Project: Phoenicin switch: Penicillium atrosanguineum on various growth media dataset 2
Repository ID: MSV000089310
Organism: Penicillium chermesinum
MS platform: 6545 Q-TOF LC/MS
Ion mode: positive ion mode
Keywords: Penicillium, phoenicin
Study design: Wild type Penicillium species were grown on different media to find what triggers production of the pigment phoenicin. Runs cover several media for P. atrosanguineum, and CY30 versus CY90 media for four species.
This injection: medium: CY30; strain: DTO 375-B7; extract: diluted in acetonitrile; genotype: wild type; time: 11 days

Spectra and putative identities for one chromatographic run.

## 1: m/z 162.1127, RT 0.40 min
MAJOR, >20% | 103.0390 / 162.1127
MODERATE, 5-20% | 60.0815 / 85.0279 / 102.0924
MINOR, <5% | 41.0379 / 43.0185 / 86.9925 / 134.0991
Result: The ion is C7H16NO3+. Class: Organonitrogen compounds.
Peak assignments: 41.0379: C3H5+; 43.0185: C2H3O+; 60.0815: C3H10N+; 85.0279: C4H5O2+ loss of C3H11NO; 102.0924: C5H12NO+ loss of C2H4O2; 103.0390: C4H7O3+ loss of C3H9N; 162.1127: precursor

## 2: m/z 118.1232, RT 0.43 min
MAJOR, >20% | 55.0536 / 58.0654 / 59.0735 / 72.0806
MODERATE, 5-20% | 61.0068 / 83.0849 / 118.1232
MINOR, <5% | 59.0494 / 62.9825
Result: C6H16NO+; most likely C6H15NO as [M+H]+. No structure assigned.
Possible structures for C6H15NO [M+H]+ (probability): 6-Amino-1-hexanol, NCCCCCCO, p=0.10; something else, p=0.90
Peak assignments: 55.0536: C4H7+ loss of C2H9NO; 58.0654: C3H8N+ loss of C3H8O; 72.0806: C4H10N+ loss of C2H6O; 83.0849: C6H11+ loss of H2O + NH3; 118.1232: precursor

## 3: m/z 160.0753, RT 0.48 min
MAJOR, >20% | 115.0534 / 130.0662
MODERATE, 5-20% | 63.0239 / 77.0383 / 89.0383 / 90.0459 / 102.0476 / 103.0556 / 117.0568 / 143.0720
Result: C10H10NO+; most likely C10H9NO as [M+H]+. No structure assigned.
Peak assignments: 63.0239: C5H3+ loss of C5H7NO; 77.0383: C6H5+ loss of C4H5NO; 89.0383: C7H5+ loss of C3H5NO; 103.0556: C8H7+ loss of C2H3NO; 115.0534: C9H7+ loss of CH3NO; 130.0662: C9H8N+ loss of CH2O

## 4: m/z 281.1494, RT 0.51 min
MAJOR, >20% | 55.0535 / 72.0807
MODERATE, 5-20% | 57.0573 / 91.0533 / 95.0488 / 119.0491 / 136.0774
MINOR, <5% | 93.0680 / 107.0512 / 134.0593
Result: Neutral formula C14H20N2O4 ([M+H]+); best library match Val-Tyr, SMILES O=C(O)C(Cc1ccc(O)cc1)NC(=O)C(N)C(C)C. Belongs to Carboxylic acids and derivatives.
Peak assignments: 55.0535: C4H7+; 72.0807: C4H10N+ valine immonium; 91.0533: C7H7+ benzyl/tropylium; 95.0488: C6H7O+ (piece *c1ccc(O)cc1); 119.0491: C8H7O+

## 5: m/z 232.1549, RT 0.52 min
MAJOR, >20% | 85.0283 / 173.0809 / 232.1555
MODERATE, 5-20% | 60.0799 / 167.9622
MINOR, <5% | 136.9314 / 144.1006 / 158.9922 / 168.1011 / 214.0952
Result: Fragments are those of a acylcarnitine. Mass fits CAR 4:0, C11H21NO4, as [M+H]+.
Peak assignments: 60.0799: C3H10N+; 85.0283: C4H5O2+; 144.1006: C7H14NO2+ loss of C4H8O2; 173.0809: C8H13O4+ loss of C3H9N; 232.1555: precursor

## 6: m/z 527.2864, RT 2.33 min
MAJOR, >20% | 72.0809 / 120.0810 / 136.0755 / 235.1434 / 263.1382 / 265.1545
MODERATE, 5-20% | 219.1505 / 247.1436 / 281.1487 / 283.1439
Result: C28H39N4O6+; most likely C28H38N4O6 as [M+H]+. No structure assigned. Class: Polypeptides.
Possible structures for C28H38N4O6 [M+H]+ (probability): CC(C)C(N)C(=O)NC(Cc1ccc(O)cc1)C(=O)NC(Cc1ccccc1)C(=O)NC(C(=O)O)C(C)C (in silico), p=0.19; something else, p=0.81
Peak assignments: 72.0809: C4H10N+; 120.0810: C8H10N+; 136.0755: C8H10NO+; 219.1505: C13H19N2O+; 235.1434: C13H19N2O2+; 247.1436: C14H19N2O2+; 263.1382: C14H19N2O3+; 265.1545: C14H21N2O3+; 281.1487: C14H21N2O4+; 283.1439: C17H19N2O2+

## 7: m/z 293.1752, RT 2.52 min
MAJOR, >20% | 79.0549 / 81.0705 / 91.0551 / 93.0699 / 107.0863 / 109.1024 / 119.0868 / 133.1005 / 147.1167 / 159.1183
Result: The ion is C17H25O4+.
Peak assignments: 79.0549: C6H7+; 81.0705: C6H9+; 91.0551: C7H7+; 93.0699: C7H9+; 107.0863: C8H11+; 109.1024: C8H13+; 119.0868: C9H11+; 133.1005: C10H13+; 147.1167: C11H15+; 159.1183: C12H15+

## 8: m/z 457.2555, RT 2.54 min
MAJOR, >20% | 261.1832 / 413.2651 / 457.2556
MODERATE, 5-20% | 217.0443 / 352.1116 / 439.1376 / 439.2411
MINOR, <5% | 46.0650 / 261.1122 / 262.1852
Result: C25H38NaO6+; most likely C25H38O6 as [M+Na]+. No structure assigned.
Possible structures for C25H38O6 [M+Na]+ (probability): CC(C)=CCCC(C)(O)C(O)CCC(C)=CCC1(C)C(=O)C(C)=C(O)C(C(=O)O)=C1C (in silico), p=0.07; CC(=CCC1(C)C(=O)C(C)=C(O)C(C(=O)O)=C1C)CCC=C(C)CCC(O)C(C)(C)O (in silico), p=0.07; something else, p=0.86
Peak assignments: 217.0443: C10H10NaO4+; 413.2651: C24H38NaO4+ loss of CO2; 439.2411: C25H36NaO5+ loss of H2O; 457.2556: precursor

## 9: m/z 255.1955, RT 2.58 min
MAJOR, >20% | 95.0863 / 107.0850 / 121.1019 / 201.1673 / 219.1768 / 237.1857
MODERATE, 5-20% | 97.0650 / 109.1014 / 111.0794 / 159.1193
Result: C15H27O3+; most likely C15H26O3 as [M+H]+. No structure assigned.
Possible structures for C15H26O3 [M+H]+ (probability): oxacyclohexadecane-2,11-dione, O=C1CCCCCCCCC(=O)OCCCCC1, p=0.08; Oxacyclohexadecane-2,13-dione, O=C1CCCCCCCCCCC(=O)OCCC1, p=0.05; something else, p=0.87
Peak assignments: 95.0863: C7H11+; 97.0650: C6H9O+; 107.0850: C8H11+; 109.1014: C8H13+; 111.0794: C7H11O+; 121.1019: C9H13+; 237.1857: C15H25O2+ loss of H2O

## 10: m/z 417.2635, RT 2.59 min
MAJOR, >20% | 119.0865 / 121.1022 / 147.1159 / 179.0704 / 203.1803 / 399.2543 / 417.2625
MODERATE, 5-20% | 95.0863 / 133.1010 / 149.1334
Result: The ion is C25H37O5+.
Peak assignments: 95.0863: C7H11+; 119.0865: C9H11+; 121.1022: C9H13+; 133.1010: C10H13+; 147.1159: C11H15+; 149.1334: C11H17+; 179.0704: C10H11O3+; 203.1803: C15H23+; 399.2543: C25H35O4+ loss of H2O; 417.2625: precursor

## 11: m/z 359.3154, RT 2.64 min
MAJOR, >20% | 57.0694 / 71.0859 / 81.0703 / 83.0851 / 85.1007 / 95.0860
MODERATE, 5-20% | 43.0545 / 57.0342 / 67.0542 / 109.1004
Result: [M+H]+ of MG 18:0, C21H42O4; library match, given at the level the spectrum supports. (monoacylglycerol).
Peak assignments: 57.0342: C3H5O+; 57.0694: C4H9+; 67.0542: C5H7+; 71.0859: C5H11+; 81.0703: C6H9+; 83.0851: C6H11+; 85.1007: C6H13+; 95.0860: C7H11+; 109.1004: C8H13+

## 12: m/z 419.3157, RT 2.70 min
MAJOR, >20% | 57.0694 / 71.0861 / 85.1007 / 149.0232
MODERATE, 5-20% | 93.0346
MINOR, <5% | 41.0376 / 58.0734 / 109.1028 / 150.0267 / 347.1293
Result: C26H42O4, seen as [M+H]+. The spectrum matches Diisononyl phthalate, CC(C)CCCCCCOC(=O)c1ccccc1C(=O)OCCCCCCC(C)C (MSI level 2). Stereochemistry is not determined. Class: Benzene and substituted derivatives.
Peak assignments: 57.0694: C4H9+; 71.0861: C5H11+; 85.1007: C6H13+; 149.0232: C8H5O3+
